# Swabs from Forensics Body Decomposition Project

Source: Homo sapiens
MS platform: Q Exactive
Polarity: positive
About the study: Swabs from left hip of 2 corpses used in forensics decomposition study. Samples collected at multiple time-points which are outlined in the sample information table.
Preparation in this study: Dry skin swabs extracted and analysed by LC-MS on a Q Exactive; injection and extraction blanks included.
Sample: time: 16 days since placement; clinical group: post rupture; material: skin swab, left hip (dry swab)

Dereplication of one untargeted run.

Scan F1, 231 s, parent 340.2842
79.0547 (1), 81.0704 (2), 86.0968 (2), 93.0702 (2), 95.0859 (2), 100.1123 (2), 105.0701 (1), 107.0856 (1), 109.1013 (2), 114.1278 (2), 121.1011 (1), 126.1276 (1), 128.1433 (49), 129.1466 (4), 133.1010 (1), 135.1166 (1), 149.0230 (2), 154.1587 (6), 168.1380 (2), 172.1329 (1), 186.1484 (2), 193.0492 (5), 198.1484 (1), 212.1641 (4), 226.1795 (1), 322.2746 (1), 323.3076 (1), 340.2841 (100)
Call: Ion formula C20H38NO3+; adduct and structure open.

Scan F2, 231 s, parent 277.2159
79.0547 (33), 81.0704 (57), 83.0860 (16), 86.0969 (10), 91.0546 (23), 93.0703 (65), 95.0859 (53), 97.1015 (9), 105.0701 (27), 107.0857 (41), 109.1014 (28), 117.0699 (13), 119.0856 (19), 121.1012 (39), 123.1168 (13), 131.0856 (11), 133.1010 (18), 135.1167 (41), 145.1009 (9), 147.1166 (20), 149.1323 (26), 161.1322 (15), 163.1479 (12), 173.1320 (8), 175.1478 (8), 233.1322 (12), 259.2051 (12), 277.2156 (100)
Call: Level 4: C18H29O2+.

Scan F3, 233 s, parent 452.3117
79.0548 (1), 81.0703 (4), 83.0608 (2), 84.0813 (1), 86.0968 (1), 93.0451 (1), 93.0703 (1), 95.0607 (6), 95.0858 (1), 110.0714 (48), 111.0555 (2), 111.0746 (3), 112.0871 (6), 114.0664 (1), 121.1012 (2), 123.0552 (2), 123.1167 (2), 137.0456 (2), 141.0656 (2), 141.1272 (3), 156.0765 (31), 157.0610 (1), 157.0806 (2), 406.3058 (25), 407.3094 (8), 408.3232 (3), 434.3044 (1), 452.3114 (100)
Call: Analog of FA 18:2 amide of histidine; mass difference +34.0055, +H2O2. Ion C24H42N3O5+, neutral C24H41N3O5. Suggests two hydroxyls across a double bond. Treat the relationship as a lead only.

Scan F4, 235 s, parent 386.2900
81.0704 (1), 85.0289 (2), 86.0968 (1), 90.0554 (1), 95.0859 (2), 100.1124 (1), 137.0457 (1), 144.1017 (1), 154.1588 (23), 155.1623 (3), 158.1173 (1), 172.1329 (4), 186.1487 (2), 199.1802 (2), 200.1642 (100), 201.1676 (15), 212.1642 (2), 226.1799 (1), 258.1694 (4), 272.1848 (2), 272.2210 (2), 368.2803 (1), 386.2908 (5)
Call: Best ion formula, uncertain: C21H40NO5+.

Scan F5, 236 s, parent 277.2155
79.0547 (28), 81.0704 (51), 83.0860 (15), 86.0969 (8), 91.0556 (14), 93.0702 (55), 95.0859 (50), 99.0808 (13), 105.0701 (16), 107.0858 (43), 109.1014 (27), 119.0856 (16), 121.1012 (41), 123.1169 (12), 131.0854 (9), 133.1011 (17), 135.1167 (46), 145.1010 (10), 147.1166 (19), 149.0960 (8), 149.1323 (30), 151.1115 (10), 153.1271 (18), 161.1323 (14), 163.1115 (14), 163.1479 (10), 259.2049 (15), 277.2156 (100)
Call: Precursor ion composition C18H29O2+; no structure assigned.

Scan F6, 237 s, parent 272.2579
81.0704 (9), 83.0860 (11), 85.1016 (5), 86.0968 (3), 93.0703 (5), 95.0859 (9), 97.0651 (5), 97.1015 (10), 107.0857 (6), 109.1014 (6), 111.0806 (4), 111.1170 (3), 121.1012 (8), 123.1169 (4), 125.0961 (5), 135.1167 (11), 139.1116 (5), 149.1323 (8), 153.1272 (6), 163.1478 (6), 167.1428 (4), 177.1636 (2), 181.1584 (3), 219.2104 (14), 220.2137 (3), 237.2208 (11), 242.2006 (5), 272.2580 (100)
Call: Ion C16H34NO2+, likely [M+H]+ of C16H33NO2; structure open.

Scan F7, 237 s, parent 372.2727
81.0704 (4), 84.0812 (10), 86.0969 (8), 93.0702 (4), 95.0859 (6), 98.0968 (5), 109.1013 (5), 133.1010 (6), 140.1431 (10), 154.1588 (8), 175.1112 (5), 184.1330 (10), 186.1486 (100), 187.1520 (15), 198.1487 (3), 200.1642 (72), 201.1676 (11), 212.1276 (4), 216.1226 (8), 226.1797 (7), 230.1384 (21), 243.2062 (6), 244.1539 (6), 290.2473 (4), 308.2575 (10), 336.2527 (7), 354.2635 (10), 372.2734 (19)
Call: Ion formula C20H38NO5+; adduct and structure open.

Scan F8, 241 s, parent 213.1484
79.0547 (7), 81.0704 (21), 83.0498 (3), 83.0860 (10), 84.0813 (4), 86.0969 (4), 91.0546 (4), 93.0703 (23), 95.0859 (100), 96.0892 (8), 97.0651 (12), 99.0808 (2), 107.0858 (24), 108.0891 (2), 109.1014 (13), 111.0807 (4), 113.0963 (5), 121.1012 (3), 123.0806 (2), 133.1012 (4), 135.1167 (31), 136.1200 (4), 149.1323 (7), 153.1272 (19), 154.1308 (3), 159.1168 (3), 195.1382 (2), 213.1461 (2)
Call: Ion formula C12H21O3+; adduct and structure open.

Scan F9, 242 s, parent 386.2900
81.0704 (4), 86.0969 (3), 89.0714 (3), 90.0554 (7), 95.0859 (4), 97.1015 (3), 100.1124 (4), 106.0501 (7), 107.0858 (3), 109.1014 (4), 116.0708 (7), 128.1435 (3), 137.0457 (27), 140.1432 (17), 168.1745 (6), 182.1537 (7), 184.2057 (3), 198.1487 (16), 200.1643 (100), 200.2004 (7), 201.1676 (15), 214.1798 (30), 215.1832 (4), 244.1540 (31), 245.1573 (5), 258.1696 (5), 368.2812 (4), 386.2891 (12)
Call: Formula only (level 4): C21H39NO5, [M+H]+.

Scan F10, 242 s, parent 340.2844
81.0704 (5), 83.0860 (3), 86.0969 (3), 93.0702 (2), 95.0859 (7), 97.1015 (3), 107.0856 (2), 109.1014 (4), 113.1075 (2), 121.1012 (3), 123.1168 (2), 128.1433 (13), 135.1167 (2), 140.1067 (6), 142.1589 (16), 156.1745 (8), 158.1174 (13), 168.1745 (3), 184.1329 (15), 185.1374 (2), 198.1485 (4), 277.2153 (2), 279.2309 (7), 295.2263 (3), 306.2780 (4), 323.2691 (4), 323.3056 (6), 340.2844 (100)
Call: Ion formula C20H38NO3+; adduct and structure open.

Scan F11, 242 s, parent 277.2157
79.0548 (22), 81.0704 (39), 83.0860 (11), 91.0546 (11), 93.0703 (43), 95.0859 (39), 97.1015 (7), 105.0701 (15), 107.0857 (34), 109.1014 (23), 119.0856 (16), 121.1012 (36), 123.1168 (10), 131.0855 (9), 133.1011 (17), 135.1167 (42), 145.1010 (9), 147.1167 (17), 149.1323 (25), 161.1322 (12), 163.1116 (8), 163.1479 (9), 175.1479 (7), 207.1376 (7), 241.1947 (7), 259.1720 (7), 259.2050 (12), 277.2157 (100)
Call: Level 4: C18H29O2+.

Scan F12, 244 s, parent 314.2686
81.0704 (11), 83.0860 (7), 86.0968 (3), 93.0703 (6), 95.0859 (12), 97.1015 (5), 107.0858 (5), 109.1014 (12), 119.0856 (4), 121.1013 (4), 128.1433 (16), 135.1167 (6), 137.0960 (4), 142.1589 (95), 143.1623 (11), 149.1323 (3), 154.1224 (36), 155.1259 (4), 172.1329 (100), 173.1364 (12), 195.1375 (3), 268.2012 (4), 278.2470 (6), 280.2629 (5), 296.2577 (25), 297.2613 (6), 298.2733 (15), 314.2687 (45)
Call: Ion formula C18H36NO3+; adduct and structure open.

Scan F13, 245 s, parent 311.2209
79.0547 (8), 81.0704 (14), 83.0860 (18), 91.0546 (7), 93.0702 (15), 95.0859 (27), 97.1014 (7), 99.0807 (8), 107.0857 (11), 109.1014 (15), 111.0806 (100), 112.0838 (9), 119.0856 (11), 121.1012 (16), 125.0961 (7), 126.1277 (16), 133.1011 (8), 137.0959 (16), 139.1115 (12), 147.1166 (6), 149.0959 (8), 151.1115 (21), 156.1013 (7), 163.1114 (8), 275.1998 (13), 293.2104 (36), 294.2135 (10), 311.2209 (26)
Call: Ion formula C18H31O4+; adduct and structure open. Class: Fatty Acyls.

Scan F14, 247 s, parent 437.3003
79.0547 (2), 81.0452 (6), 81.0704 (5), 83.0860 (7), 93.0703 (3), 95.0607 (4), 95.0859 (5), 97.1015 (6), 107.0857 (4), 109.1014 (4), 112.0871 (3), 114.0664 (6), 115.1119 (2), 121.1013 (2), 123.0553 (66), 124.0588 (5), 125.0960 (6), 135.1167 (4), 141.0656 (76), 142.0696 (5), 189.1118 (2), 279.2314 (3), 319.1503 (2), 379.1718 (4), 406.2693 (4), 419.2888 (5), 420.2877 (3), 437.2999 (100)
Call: Ion C24H41N2O5+, likely [M+H]+ of C24H40N2O5; structure open.

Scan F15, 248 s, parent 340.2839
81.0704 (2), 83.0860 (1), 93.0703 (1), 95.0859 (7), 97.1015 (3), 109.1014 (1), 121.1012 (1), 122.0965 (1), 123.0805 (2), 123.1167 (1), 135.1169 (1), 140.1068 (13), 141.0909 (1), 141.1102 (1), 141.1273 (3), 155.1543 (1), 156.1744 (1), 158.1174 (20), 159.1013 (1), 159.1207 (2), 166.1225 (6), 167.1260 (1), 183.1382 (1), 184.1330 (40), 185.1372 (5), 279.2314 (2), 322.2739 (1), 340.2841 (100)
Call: Ion formula C20H38NO3+; adduct and structure open.

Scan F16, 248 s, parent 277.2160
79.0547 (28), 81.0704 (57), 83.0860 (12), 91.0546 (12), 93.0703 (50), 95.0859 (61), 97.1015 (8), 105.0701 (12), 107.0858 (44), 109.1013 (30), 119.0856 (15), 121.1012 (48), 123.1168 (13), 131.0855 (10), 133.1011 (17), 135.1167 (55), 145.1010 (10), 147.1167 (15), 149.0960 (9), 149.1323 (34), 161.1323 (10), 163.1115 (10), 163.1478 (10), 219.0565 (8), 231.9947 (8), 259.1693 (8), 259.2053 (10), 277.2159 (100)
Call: Ion formula C18H29O2+; adduct and structure open.

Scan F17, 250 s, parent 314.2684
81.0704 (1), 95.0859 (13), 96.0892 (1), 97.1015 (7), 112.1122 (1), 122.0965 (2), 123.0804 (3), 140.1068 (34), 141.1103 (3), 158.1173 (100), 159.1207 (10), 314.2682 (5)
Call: Ion formula C18H36NO3+; adduct and structure open.

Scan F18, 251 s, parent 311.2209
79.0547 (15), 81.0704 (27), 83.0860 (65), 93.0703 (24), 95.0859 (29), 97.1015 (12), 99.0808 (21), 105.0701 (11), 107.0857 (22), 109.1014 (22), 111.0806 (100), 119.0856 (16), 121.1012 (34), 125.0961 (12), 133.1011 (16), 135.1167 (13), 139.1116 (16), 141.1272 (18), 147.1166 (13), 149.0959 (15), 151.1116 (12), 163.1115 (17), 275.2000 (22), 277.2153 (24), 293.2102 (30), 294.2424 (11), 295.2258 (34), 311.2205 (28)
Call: Ion formula C18H31O4+; adduct and structure open. Class: Fatty Acyls.

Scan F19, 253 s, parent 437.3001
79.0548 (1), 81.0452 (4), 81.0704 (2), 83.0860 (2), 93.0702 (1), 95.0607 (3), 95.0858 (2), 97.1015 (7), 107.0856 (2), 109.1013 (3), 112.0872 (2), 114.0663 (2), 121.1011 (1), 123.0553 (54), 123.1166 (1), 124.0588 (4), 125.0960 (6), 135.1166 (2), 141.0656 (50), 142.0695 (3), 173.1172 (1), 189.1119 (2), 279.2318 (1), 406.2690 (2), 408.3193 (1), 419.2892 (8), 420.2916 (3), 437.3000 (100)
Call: Ion C24H41N2O5+, likely [M+H]+ of C24H40N2O5; structure open.

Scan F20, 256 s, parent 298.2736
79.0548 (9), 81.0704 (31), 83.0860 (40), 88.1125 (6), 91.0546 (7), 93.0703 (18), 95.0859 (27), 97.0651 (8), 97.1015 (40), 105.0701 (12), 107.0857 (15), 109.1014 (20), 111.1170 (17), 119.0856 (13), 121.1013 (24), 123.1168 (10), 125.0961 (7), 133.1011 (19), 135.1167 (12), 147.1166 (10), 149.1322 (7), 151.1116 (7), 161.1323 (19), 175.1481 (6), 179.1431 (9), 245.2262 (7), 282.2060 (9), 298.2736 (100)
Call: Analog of FA 18:2; mass difference +17.0265, +H3N. Ion formula C18H36NO2+. Likely change: ammonia added, most simply the ammonium adduct of the same compound. Treat the relationship as a lead only.
